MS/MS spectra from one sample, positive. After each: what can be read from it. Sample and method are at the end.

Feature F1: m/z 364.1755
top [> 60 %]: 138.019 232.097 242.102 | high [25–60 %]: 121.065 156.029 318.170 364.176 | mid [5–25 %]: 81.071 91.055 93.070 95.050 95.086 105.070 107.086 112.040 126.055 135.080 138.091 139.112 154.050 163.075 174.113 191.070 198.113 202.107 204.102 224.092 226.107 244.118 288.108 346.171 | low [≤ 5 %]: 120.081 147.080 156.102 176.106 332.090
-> The ion is C19H26NO6+. (p = 0.99). Observed at 11.1 min.
Peak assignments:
- 81.071: C6H9+
- 91.055: C7H7+
- 93.070: C7H9+
- 95.050: C6H7O+
- 95.086: C7H11+
- 105.070: C8H9+
- 107.086: C8H11+
- 112.040: C5H6NO2+
- 120.081: C8H10N+
- 121.065: C8H9O+
- 126.055: C6H8NO2+
- 135.080: C9H11O+
- 138.019: C6H4NO3+
- 138.091: C8H12NO+
- 139.112: C9H15O+
- 147.080: C10H11O+
- 154.050: C7H8NO3+
- 156.029: C6H6NO4+
- 156.102: C8H14NO2+
- 163.075: C10H11O2+
- 174.113: C8H16NO3+ loss of C11H10O3
- 176.106: C11H14NO+ loss of C8H12O5
- 191.070: C11H11O3+ loss of C8H15NO3
- 198.113: C10H16NO3+ loss of C9H10O3
- 202.107: C9H16NO4+ loss of C10H10O2
- 204.102: C12H14NO2+ loss of C7H12O4
- 224.092: C11H14NO4+ loss of C8H12O2
- 226.107: C11H16NO4+ loss of C8H10O2
- 232.097: C13H14NO3+ loss of C6H12O3
- 242.102: C11H16NO5+ loss of C8H10O
- 244.118: C11H18NO5+ loss of C8H8O
- 318.170: C18H24NO4+ loss of CH2O2
- 364.176: C19H26NO6+ (precursor)

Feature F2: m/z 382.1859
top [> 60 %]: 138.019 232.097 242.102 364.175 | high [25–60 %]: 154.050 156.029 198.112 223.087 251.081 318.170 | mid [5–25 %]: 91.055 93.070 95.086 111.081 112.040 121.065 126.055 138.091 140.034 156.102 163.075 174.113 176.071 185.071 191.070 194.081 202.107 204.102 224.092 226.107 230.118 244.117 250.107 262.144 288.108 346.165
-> Likely formula C19H27NO7 ([M+H]+, ion C19H28NO7+). (p = 0.96). Observed at 11.1 min.
Peak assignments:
- 91.055: C7H7+
- 93.070: C7H9+
- 95.086: C7H11+
- 111.081: C7H11O+
- 112.040: C5H6NO2+
- 121.065: C8H9O+
- 126.055: C6H8NO2+
- 138.019: C6H4NO3+
- 138.091: C8H12NO+
- 140.034: C6H6NO3+
- 154.050: C7H8NO3+
- 156.029: C6H6NO4+
- 156.102: C8H14NO2+
- 163.075: C10H11O2+
- 174.113: C8H16NO3+
- 176.071: C10H10NO2+
- 191.070: C11H11O3+ loss of C8H17NO4
- 194.081: C10H12NO3+ loss of C9H16O4
- 198.112: C10H16NO3+ loss of C9H12O4
- 202.107: C9H16NO4+ loss of C10H12O3
- 204.102: C12H14NO2+ loss of C7H14O5
- 226.107: C11H16NO4+ loss of C8H12O3
- 230.118: C14H16NO2+ loss of C5H12O5
- 232.097: C13H14NO3+ loss of C6H14O4
- 242.102: C11H16NO5+ loss of C8H12O2
- 244.117: C11H18NO5+ loss of C8H10O2
- 250.107: C13H16NO4+ loss of C6H12O3
- 262.144: C15H20NO3+ loss of C4H8O4
- 288.108: C12H18NO7+ loss of C7H10
- 318.170: C18H24NO4+ loss of CH2O2 + H2O
- 346.165: C19H24NO5+ loss of 2 H2O
- 364.175: C19H26NO6+ loss of H2O

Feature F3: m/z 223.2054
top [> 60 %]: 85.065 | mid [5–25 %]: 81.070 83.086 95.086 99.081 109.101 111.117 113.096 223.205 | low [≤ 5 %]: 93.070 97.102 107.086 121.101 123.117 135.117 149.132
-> The ion is C15H27O+. (p = 1.00). Observed at 11.1 min.
Peak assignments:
- 81.070: C6H9+ loss of C9H18O
- 83.086: C6H11+ loss of C9H16O
- 85.065: C5H9O+ loss of C10H18
- 95.086: C7H11+ loss of C8H16O
- 99.081: C6H11O+ loss of C9H16
- 109.101: C8H13+ loss of C7H14O
- 111.117: C8H15+ loss of C7H12O
- 113.096: C7H13O+ loss of C8H14
- 123.117: C9H15+ loss of C6H12O
- 223.205: C15H27O+ (precursor)

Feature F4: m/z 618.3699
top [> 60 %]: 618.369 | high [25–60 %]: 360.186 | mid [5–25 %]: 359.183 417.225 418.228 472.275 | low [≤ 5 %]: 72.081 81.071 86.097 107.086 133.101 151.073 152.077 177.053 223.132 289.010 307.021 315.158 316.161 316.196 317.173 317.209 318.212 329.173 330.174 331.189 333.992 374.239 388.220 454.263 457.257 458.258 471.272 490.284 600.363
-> Unassigned. Observed at 11.1 min.

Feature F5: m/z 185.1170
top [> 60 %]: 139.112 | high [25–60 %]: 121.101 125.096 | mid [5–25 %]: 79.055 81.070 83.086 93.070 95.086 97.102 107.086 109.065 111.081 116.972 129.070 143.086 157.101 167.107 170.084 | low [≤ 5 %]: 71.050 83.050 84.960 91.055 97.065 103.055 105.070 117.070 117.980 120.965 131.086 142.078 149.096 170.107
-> No annotation. Observed at 11.2 min.

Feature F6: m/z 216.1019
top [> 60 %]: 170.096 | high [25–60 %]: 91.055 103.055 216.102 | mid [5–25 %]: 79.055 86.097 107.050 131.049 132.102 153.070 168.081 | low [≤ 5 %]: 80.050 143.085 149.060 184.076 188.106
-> [M+H]+, C13H13NO2, c1ccc(CC(C(=O)O)n2cccc2)cc1, 3-phenyl-2-pyrrolylpropanoic acid [level 2]. Compound class: Phenylpropanoids and polyketides / Phenylpropanoic acids. Observed at 11.3 min.
Peak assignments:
- 79.055: C6H7+ (piece *c1ccccc1)
- 80.050: C5H6N+ loss of C8H8O2
- 91.055: C7H7+ benzyl/tropylium
- 103.055: C8H7+ loss of C5H7NO2
- 107.050: C7H7O+ loss of C6H7NO
- 131.049: C9H7O+ loss of C4H7NO
- 143.085: C11H11+ loss of C2H3NO2
- 149.060: C9H9O2+ (piece *C(Cc1ccccc1)C(=O)O)
- 153.070: C12H9+ loss of CH5NO2
- 168.081: C12H10N+ loss of CH4O2
- 170.096: C12H12N+ loss of CH2O2
- 188.106: C12H14NO+ loss of CO
- 216.102: C13H14NO2+ (precursor)

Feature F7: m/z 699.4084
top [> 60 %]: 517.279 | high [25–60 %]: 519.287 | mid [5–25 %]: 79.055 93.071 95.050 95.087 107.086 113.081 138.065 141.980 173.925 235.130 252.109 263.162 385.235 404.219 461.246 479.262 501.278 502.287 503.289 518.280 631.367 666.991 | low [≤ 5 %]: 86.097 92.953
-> Not annotated. Observed at 11.5 min.

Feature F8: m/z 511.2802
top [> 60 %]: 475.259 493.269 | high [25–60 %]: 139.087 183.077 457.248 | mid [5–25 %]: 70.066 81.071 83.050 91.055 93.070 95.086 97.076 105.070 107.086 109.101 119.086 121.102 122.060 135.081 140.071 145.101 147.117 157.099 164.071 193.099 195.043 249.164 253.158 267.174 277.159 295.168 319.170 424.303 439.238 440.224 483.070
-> The ion is C29H39N2O6+. (p = 1.00). Observed at 11.7 min.
Peak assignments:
- 70.066: C4H8N+
- 81.071: C6H9+
- 83.050: C5H7O+
- 91.055: C7H7+
- 93.070: C7H9+
- 95.086: C7H11+
- 97.076: C5H9N2+
- 105.070: C8H9+
- 107.086: C8H11+
- 109.101: C8H13+
- 119.086: C9H11+
- 121.102: C9H13+
- 122.060: C7H8NO+
- 135.081: C9H11O+
- 139.087: C7H11N2O+
- 140.071: C7H10NO2+
- 145.101: C11H13+
- 147.117: C11H15+
- 164.071: C9H10NO2+
- 183.077: C8H11N2O3+
- 249.164: C19H21+
- 253.158: C18H21O+
- 267.174: C19H23O+
- 277.159: C20H21O+
- 319.170: C22H23O2+ loss of C7H16N2O4
- 439.238: C29H31N2O2+ loss of H8O4
- 440.224: C29H30NO3+ loss of H9NO3
- 457.248: C29H33N2O3+ loss of 3 H2O
- 475.259: C29H35N2O4+ loss of 2 H2O
- 493.269: C29H37N2O5+ loss of H2O

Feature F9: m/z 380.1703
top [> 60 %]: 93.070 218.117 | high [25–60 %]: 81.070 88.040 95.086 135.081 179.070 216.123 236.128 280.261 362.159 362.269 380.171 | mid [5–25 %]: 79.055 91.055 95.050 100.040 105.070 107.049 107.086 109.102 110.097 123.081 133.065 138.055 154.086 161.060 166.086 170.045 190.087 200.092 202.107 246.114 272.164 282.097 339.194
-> Likely formula C19H25NO7 ([M+H]+, ion C19H26NO7+). (p = 0.77). Observed at 11.9 min.
Peak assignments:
- 79.055: C6H7+
- 81.070: C6H9+
- 88.040: C3H6NO2+
- 91.055: C7H7+
- 93.070: C7H9+
- 95.050: C6H7O+
- 95.086: C7H11+
- 100.040: C4H6NO2+
- 105.070: C8H9+
- 107.049: C7H7O+
- 107.086: C8H11+
- 109.102: C8H13+
- 110.097: C7H12N+
- 123.081: C8H11O+
- 133.065: C9H9O+
- 135.081: C9H11O+
- 138.055: C7H8NO2+
- 154.086: C8H12NO2+
- 161.060: C10H9O2+
- 166.086: C9H12NO2+
- 170.045: C7H8NO4+
- 179.070: C10H11O3+
- 190.087: C11H12NO2+ loss of C8H14O5
- 200.092: C9H14NO4+ loss of C10H12O3
- 202.107: C9H16NO4+ loss of C10H10O3
- 216.123: C10H18NO4+ loss of C9H8O3
- 218.117: C13H16NO2+ loss of C6H10O5
- 236.128: C13H18NO3+ loss of C6H8O4
- 272.164: C17H22NO2+ loss of C2H4O5
- 282.097: C13H16NO6+ loss of C6H10O
- 362.159: C19H24NO6+ loss of H2O
- 380.171: C19H26NO7+ (precursor)

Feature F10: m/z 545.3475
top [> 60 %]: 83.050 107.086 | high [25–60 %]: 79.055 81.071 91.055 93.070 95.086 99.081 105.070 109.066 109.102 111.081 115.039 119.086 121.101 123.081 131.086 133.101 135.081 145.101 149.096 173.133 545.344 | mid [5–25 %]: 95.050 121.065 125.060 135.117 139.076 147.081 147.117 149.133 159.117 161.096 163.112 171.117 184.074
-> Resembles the [M+H-H2O]+ spectrum of Cucurbitacin IIb (CC(C)(O)CCC(=O)C(C)(O)C1C(O)CC2(C)C3CC=C4C(CC(O)C(O)C4(C)C)C3(C)C(=O)CC12C, m/z 503.3367); the precursor differs by +C2H2O. Ion formula C32H49O7+. Treat the relationship as a lead only. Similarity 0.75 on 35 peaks. Observed at 12.0 min.
Peak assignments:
- 79.055: C6H7+
- 81.071: C6H9+
- 83.050: C5H7O+
- 91.055: C7H7+
- 93.070: C7H9+
- 95.050: C6H7O+
- 95.086: C7H11+
- 105.070: C8H9+
- 107.086: C8H11+
- 109.066: C7H9O+
- 109.102: C8H13+
- 111.081: C7H11O+
- 119.086: C9H11+
- 121.065: C8H9O+
- 121.101: C9H13+
- 123.081: C8H11O+
- 125.060: C7H9O2+
- 131.086: C10H11+
- 133.101: C10H13+
- 135.081: C9H11O+
- 135.117: C10H15+
- 139.076: C8H11O2+
- 145.101: C11H13+
- 147.081: C10H11O+
- 147.117: C11H15+
- 149.096: C10H13O+
- 159.117: C12H15+
- 161.096: C11H13O+
- 163.112: C11H15O+
- 171.117: C13H15+
- 173.133: C13H17+
- 545.344: C32H49O7+ (precursor)

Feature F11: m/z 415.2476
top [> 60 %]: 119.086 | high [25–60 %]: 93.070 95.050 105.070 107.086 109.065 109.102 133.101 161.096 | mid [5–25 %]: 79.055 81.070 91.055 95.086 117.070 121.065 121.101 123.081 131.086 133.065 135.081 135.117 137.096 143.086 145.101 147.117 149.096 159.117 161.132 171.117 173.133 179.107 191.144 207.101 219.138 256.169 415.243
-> The ion is C25H35O5+. (p = 0.98). Observed at 12.1 min.
Peak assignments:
- 79.055: C6H7+
- 81.070: C6H9+
- 91.055: C7H7+
- 93.070: C7H9+
- 95.050: C6H7O+
- 95.086: C7H11+
- 105.070: C8H9+
- 107.086: C8H11+
- 109.065: C7H9O+
- 109.102: C8H13+
- 117.070: C9H9+
- 119.086: C9H11+
- 121.065: C8H9O+
- 121.101: C9H13+
- 123.081: C8H11O+
- 131.086: C10H11+
- 133.065: C9H9O+
- 133.101: C10H13+
- 135.081: C9H11O+
- 135.117: C10H15+
- 137.096: C9H13O+
- 143.086: C11H11+
- 145.101: C11H13+
- 147.117: C11H15+
- 149.096: C10H13O+
- 159.117: C12H15+
- 161.096: C11H13O+
- 161.132: C12H17+
- 171.117: C13H15+
- 173.133: C13H17+
- 179.107: C11H15O2+
- 191.144: C13H19O+
- 207.101: C12H15O3+
- 219.138: C14H19O2+ loss of C11H16O3

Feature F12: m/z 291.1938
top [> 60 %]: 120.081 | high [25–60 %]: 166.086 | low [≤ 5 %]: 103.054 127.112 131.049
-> No confident match or formula. Observed at 12.1 min.

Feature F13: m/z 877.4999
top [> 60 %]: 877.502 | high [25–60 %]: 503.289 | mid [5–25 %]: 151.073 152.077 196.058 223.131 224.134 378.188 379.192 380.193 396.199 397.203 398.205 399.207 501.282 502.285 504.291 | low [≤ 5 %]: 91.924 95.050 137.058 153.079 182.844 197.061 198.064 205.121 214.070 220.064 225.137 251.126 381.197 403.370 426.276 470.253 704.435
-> Unassigned. Observed at 12.2 min.

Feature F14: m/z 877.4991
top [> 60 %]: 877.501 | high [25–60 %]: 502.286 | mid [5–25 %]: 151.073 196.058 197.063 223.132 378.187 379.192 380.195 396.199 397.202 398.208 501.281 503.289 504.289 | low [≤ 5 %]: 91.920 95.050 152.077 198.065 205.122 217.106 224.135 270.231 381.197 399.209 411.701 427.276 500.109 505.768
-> Unknown. Observed at 12.3 min.

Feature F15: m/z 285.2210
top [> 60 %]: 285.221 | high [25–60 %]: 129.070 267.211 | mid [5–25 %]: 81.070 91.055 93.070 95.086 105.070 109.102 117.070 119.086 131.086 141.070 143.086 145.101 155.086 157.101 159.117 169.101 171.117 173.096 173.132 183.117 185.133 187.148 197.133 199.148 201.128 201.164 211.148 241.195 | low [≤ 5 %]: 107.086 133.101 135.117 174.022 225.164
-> The ion is C20H29O+. (p = 1.00). Observed at 12.4 min.
Peak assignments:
- 81.070: C6H9+
- 91.055: C7H7+ loss of C13H22O
- 93.070: C7H9+ loss of C13H20O
- 95.086: C7H11+ loss of C13H18O
- 105.070: C8H9+ loss of C12H20O
- 107.086: C8H11+ loss of C12H18O
- 109.102: C8H13+ loss of C12H16O
- 117.070: C9H9+ loss of C11H20O
- 119.086: C9H11+ loss of C11H18O
- 129.070: C10H9+ loss of C10H20O
- 131.086: C10H11+ loss of C10H18O
- 133.101: C10H13+ loss of C10H16O
- 135.117: C10H15+ loss of C10H14O
- 141.070: C11H9+ loss of C9H20O
- 143.086: C11H11+ loss of C9H18O
- 145.101: C11H13+ loss of C9H16O
- 155.086: C12H11+ loss of C8H18O
- 157.101: C12H13+ loss of C8H16O
- 159.117: C12H15+ loss of C8H14O
- 169.101: C13H13+ loss of C7H16O
- 171.117: C13H15+ loss of C7H14O
- 173.096: C12H13O+ loss of C8H16
- 173.132: C13H17+ loss of C7H12O
- 183.117: C14H15+ loss of C6H14O
- 185.133: C14H17+ loss of C6H12O
- 187.148: C14H19+ loss of C6H10O
- 197.133: C15H17+ loss of C5H12O
- 199.148: C15H19+ loss of C5H10O
- 201.128: C14H17O+ loss of C6H12
- 201.164: C15H21+ loss of C5H8O
- 211.148: C16H19+ loss of C4H10O
- 225.164: C17H21+ loss of C3H8O
- 241.195: C18H25+ loss of C2H4O
- 267.211: C20H27+ loss of H2O
- 285.221: C20H29O+ (precursor)

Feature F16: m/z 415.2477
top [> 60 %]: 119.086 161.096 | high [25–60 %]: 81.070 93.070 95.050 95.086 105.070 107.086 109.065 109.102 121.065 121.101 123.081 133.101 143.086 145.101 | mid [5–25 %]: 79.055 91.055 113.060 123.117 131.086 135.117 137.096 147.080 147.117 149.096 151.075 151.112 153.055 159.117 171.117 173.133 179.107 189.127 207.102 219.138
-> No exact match. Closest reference: Atranone B, COC1=C(C(C)C)C2CC=C(C)C3OC(C)(O)C4C(=O)OC(=C(C)CCC2(C)OC1=O)C34 ([M+H]+ 447.2377), shifted by -31.9898 (-O2). Likely C25H34O5, observed as [M+H]+. The link is tentative. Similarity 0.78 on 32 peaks. Observed at 12.5 min.
Peak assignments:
- 79.055: C6H7+
- 81.070: C6H9+
- 91.055: C7H7+
- 93.070: C7H9+
- 95.050: C6H7O+
- 95.086: C7H11+
- 105.070: C8H9+
- 107.086: C8H11+
- 109.065: C7H9O+
- 109.102: C8H13+
- 119.086: C9H11+
- 121.065: C8H9O+
- 121.101: C9H13+
- 123.081: C8H11O+
- 131.086: C10H11+
- 133.101: C10H13+
- 135.117: C10H15+
- 137.096: C9H13O+
- 143.086: C11H11+
- 145.101: C11H13+
- 147.080: C10H11O+
- 147.117: C11H15+
- 149.096: C10H13O+
- 153.055: C8H9O3+
- 159.117: C12H15+
- 161.096: C11H13O+
- 171.117: C13H15+

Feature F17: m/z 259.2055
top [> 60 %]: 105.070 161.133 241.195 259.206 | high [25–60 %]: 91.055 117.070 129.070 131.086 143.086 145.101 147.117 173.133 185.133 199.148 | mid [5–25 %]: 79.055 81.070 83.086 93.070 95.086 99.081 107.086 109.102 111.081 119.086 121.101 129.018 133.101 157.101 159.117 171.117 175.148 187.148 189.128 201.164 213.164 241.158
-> The ion is C18H27O+. Likely class: Fatty Acyls. (p = 1.00). Observed at 12.5 min.
Peak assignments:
- 79.055: C6H7+ loss of C12H20O
- 81.070: C6H9+ loss of C12H18O
- 83.086: C6H11+ loss of C12H16O
- 91.055: C7H7+ loss of C11H20O
- 93.070: C7H9+ loss of C11H18O
- 95.086: C7H11+ loss of C11H16O
- 99.081: C6H11O+ loss of C12H16
- 105.070: C8H9+ loss of C10H18O
- 107.086: C8H11+ loss of C10H16O
- 109.102: C8H13+ loss of C10H14O
- 111.081: C7H11O+ loss of C11H16
- 117.070: C9H9+ loss of C9H18O
- 119.086: C9H11+ loss of C9H16O
- 121.101: C9H13+ loss of C9H14O
- 129.070: C10H9+ loss of C8H18O
- 131.086: C10H11+ loss of C8H16O
- 133.101: C10H13+ loss of C8H14O
- 143.086: C11H11+ loss of C7H16O
- 145.101: C11H13+ loss of C7H14O
- 147.117: C11H15+ loss of C7H12O
- 157.101: C12H13+ loss of C6H14O
- 159.117: C12H15+ loss of C6H12O
- 161.133: C12H17+ loss of C6H10O
- 171.117: C13H15+ loss of C5H12O
- 173.133: C13H17+ loss of C5H10O
- 175.148: C13H19+ loss of C5H8O
- 185.133: C14H17+ loss of C4H10O
- 187.148: C14H19+ loss of C4H8O
- 189.128: C13H17O+ loss of C5H10
- 199.148: C15H19+ loss of C3H8O
- 201.164: C15H21+ loss of C3H6O
- 213.164: C16H21+ loss of C2H6O
- 241.195: C18H25+ loss of H2O
- 259.206: C18H27O+ (precursor)

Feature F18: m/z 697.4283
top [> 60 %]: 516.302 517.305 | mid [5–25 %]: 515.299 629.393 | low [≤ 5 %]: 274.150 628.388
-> Not annotated. Observed at 12.5 min.

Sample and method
Acquired on: Q Exactive
Sample metadata: extract: methanol; medium: MYM; run type: medium control
Title: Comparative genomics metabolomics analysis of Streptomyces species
